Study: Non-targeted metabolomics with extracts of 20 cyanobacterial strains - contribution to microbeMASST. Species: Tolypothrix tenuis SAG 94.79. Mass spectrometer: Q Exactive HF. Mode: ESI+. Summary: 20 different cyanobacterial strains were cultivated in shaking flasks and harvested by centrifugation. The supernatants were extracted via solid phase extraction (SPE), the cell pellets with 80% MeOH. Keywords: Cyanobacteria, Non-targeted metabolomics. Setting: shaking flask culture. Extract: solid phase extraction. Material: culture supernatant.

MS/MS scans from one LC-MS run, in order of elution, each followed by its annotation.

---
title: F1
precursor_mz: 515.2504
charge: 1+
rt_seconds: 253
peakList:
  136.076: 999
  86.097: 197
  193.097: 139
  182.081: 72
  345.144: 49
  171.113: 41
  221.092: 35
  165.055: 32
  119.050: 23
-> Ion C26H35N4O7+, likely [M+H]+ of C26H34N4O7; structure open. Class: Polypeptides.
Chance of each structure for C26H34N4O7 [M+H]+: 20% CC(C)CC(NC(=O)C(N)Cc1ccc(O)cc1)C(=O)NCC(=O)NC(Cc1ccc(O)cc1)C(=O)O (in silico); 80% other
Peaks: 193.097 C10H13N2O2+; 182.081 C9H12NO3+; 171.113 C8H15N2O2+; 136.076 C8H10NO+; 86.097 C5H12N+

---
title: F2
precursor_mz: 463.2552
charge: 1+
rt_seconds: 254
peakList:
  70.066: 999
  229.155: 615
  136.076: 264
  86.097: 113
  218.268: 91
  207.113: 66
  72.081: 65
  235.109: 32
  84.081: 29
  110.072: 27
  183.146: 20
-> Ion formula C23H35N4O6+; adduct and structure open.
Peaks: 229.155 C11H21N2O3+; 207.113 C11H15N2O2+; 136.076 C8H10NO+; 86.097 C5H12N+; 72.081 C4H10N+; 70.066 C4H8N+

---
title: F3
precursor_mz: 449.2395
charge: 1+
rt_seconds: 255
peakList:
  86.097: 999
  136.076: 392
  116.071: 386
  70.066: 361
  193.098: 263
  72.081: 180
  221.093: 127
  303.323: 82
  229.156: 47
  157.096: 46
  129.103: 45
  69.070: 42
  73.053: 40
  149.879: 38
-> Ion C22H33N4O6+, likely [M+H]+ of C22H32N4O6; structure open.
Peaks: 229.156 C11H21N2O3+; 221.093 C11H13N2O3+; 193.098 C10H13N2O2+; 136.076 C8H10NO+; 129.103 C6H13N2O+; 116.071 C5H10NO2+; 86.097 C5H12N+; 72.081 C4H10N+; 70.066 C4H8N+; 69.070 C5H9+

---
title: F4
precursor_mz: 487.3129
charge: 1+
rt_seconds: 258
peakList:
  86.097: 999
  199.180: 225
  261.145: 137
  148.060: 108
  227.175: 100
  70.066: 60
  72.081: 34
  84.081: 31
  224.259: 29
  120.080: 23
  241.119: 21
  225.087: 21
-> Ion formula C23H43N4O7+; adduct and structure open.
Peaks: 261.145 C11H21N2O5+; 199.180 C11H23N2O+; 148.060 C5H10NO4+; 86.097 C5H12N+; 70.066 C4H8N+

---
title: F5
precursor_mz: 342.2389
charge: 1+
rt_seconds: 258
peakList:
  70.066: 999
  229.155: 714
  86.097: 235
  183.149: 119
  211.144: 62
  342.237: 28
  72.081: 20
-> [M+H]+ of diprotin A (C17H31N3O4); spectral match. CCC(C)C(N)C(=O)N1CCCC1C(=O)NC(C(=O)O)C(C)CC No standard was run, so an isomer is possible. Compound class: Organic acids and derivatives / Carboxylic acids and derivatives.
Peaks: 342.237 C17H32N3O4+ precursor; 229.155 C11H21N2O3+; 211.144 C11H19N2O2+; 183.149 C10H19N2O+; 86.097 C5H12N+; 70.066 C4H8N+

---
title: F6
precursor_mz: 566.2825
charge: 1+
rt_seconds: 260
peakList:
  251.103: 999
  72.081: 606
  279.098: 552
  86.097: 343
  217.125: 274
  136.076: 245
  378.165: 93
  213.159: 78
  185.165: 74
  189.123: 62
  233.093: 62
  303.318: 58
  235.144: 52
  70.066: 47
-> Ion C26H40N5O9+, likely [M+H]+ of C26H39N5O9; structure open. Class: Polypeptides.
Peaks: 279.098 C13H15N2O5+; 251.103 C12H15N2O4+; 233.093 C12H13N2O3+; 213.159 C11H21N2O2+; 189.123 C8H17N2O3+; 185.165 C10H21N2O+; 136.076 C8H10NO+; 86.097 C5H12N+; 72.081 C4H10N+; 70.066 C4H8N+

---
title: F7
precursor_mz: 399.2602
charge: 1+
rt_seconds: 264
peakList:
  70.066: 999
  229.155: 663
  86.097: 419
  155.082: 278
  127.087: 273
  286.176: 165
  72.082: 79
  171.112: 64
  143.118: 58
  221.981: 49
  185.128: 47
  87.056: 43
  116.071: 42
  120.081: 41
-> Ion C19H35N4O5+, likely [M+H]+ of C19H34N4O5; structure open. Class: Polypeptides.
Chance of each structure for C19H34N4O5 [M+H]+: 4% CC(C)CC(N)C(=O)NCC(=O)N1CCCC1C(=O)NC(CC(C)C)C(=O)O (in silico); 3% CCC(C)C(NC(=O)C1CCCN1C(=O)CNC(=O)C(N)CC(C)C)C(=O)O (in silico); 3% CCC(C)C(N)C(=O)NCC(=O)N1CCCC1C(=O)NC(CC(C)C)C(=O)O (in silico); 90% other
Peaks: 286.176 C13H24N3O4+; 229.155 C11H21N2O3+; 171.112 C8H15N2O2+; 155.082 C7H11N2O2+; 143.118 C7H15N2O+; 127.087 C6H11N2O+; 120.081 C8H10N+; 116.071 C5H10NO2+; 87.056 C3H7N2O+; 86.097 C5H12N+; 72.082 C4H10N+; 70.066 C4H8N+

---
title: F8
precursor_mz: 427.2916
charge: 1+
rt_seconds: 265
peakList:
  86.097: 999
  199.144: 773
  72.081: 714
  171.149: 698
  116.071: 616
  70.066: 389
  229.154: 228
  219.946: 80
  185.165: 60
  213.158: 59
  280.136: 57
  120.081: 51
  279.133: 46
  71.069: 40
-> Ion C21H39N4O5+, likely [M+H]+ of C21H38N4O5; structure open.
Chance of each structure for C21H38N4O5 [M+H]+: 5% CC(C)CC(N)C(=O)NC(C(=O)NC(C(=O)N1CCCC1C(=O)O)C(C)C)C(C)C (in silico); 5% CCC(C)C(N)C(=O)NC(C(=O)NC(C(=O)N1CCCC1C(=O)O)C(C)C)C(C)C (in silico); 90% other
Peaks: 229.154 C11H21N2O3+; 199.144 C10H19N2O2+; 185.165 C10H21N2O+; 171.149 C9H19N2O+; 120.081 C8H10N+; 116.071 C5H10NO2+; 86.097 C5H12N+; 72.081 C4H10N+; 70.066 C4H8N+
